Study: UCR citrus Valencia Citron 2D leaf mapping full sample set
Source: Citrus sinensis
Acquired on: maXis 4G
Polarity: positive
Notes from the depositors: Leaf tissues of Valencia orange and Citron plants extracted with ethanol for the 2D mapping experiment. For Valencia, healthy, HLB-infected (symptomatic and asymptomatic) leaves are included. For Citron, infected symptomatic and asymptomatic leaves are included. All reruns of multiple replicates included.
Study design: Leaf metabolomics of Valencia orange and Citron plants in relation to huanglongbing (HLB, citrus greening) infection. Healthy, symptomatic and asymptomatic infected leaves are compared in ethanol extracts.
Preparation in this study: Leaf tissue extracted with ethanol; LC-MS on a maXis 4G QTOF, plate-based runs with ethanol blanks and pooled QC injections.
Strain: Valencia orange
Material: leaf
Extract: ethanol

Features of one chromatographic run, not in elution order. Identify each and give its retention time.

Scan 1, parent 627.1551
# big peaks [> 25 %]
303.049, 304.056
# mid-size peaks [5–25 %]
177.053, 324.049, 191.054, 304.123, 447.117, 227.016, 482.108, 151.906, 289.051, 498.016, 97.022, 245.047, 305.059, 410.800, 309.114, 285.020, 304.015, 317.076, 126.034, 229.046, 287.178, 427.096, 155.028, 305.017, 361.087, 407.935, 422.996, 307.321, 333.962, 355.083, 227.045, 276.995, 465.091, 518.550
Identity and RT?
The ion is C27H31O17+. Observed at 2.0 min.
Ranked candidates for C27H30O17 [M+H]+: O=c1c(OC2OC(CO)C(O)C(O)C2(O)C2OC(CO)C(O)C(O)C2O)c(-c2ccc(O)c(O)c2)oc2cc(O)cc(O)c12 (5%); Quercetin 3-O-sophoroside, O=c1c(OC2OC(CO)C(O)C(O)C2OC2OC(CO)C(O)C(O)C2O)c(-c2ccc(O)c(O)c2)oc2cc(O)cc(O)c12 (4%); q-Gal-glu, O=c1c(OC2OC(CO)C(O)C(O)C2O)c(-c2ccc(O)c(O)c2)oc2cc(OC3OC(CO)C(O)C(O)C3O)cc(O)c12 (3%); not listed (88%)
Annotated peaks: 303.049 = C15H11O7+; 287.178 = C22H23+; 191.054 = C7H11O6+; 177.053 = C10H9O3+

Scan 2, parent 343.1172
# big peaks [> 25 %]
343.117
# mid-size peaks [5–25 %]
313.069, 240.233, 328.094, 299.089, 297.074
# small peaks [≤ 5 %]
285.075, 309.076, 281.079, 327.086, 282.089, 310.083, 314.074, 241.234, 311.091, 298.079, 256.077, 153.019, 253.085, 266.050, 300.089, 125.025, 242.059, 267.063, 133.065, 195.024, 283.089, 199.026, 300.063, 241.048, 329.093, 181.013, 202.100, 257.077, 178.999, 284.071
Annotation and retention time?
Likely formula C19H18O6 ([M+H]+, ion C19H19O6+). Observed at 5.2 min.
Ranked candidates for C19H18O6 [M+H]+: zapotin, COc1cccc(OC)c1-c1cc(=O)c2c(OC)c(OC)ccc2o1 (6%); Scutellarein tetramethyl ether, COc1ccc(-c2cc(=O)c3c(OC)c(OC)c(OC)cc3o2)cc1 (5%); 7-hydroxy-5-methyl-2-(3,4,5-trimethoxyphenyl)chromen-4-one, COc1cc(-c2cc(=O)c3c(C)cc(O)cc3o2)cc(OC)c1OC (4%); 7,3',4',5'-tetramethoxyflavone, COc1ccc2c(=O)cc(-c3cc(OC)c(OC)c(OC)c3)oc2c1 (3%); not listed (82%)
Annotated peaks: 343.117 = C19H19O6+ precursor; 327.086 = C18H15O6+; 313.069 = C17H13O6+; 311.091 = C18H15O5+; 309.076 = C18H13O5+; 299.089 = C17H15O5+; 297.074 = C17H13O5+; 285.075 = C16H13O5+; 281.079 = C17H13O4+; 267.063 = C16H11O4+; 253.085 = C16H13O3+; 241.048 = C14H9O4+; 181.013 = C8H5O5+; 153.019 = C7H5O4+; 133.065 = C9H9O+

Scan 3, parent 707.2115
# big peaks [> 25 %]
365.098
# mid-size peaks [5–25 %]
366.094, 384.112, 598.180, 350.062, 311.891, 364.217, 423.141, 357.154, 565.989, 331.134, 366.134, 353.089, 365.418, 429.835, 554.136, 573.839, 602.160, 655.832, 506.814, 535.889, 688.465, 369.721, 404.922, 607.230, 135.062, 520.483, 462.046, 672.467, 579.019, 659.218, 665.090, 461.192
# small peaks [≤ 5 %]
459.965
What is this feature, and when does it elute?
Scutellarein tetramethyl ether, COc1ccc(-c2cc(=O)c3c(OC)c(OC)c(OC)cc3o2)cc1 or a close isomer (C19H18O6, [2M+Na]+). This ion alone may not settle the call. Observed at 5.3 min.
Annotated peaks: 353.089 = C16H17O9+

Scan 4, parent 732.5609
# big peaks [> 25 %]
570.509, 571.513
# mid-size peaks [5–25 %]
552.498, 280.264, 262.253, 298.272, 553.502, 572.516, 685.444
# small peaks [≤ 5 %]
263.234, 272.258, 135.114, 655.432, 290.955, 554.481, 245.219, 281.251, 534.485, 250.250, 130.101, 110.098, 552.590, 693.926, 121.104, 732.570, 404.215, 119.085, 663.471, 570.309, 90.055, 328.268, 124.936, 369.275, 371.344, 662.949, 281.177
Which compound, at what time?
Likely formula C40H77NO10 ([M+H]+, ion C40H78NO10+). Likely class: Sphingolipids. Observed at 11.2 min.
Annotated peaks: 570.509 = C34H68NO5+; 552.498 = C34H66NO4+; 298.272 = C18H36NO2+; 280.264 = C18H34NO+; 263.234 = C18H31O+; 262.253 = C18H32N+

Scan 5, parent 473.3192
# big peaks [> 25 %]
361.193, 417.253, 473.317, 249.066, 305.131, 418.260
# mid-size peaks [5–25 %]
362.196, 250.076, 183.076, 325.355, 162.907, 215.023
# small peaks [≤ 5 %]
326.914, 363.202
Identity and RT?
Likely formula C29H45O3P ([M+H]+, ion C29H46O3P+). Likely class: Benzene and substituted derivatives. Observed at 11.6 min.
Ranked candidates for C29H45O3P [M+H]+: CC(C)(C)c1ccc(OP(C)(=O)Oc2ccc(C(C)(C)C)cc2C(C)(C)C)c(C(C)(C)C)c1 (25%); bis(2,4-ditert-butylphenyl) methyl phosphite, COP(Oc1ccc(C(C)(C)C)cc1C(C)(C)C)Oc1ccc(C(C)(C)C)cc1C(C)(C)C (14%); Cc1cc(C(C)(C)C)c(OP(O)Oc2ccc(C(C)(C)C)cc2C(C)(C)C)c(C(C)(C)C)c1 (11%); not listed (50%)
Annotated peaks: 473.317 = C29H46O3P+ precursor; 417.253 = C25H38O3P+; 361.193 = C21H30O3P+; 305.131 = C17H22O3P+; 249.066 = C13H14O3P+
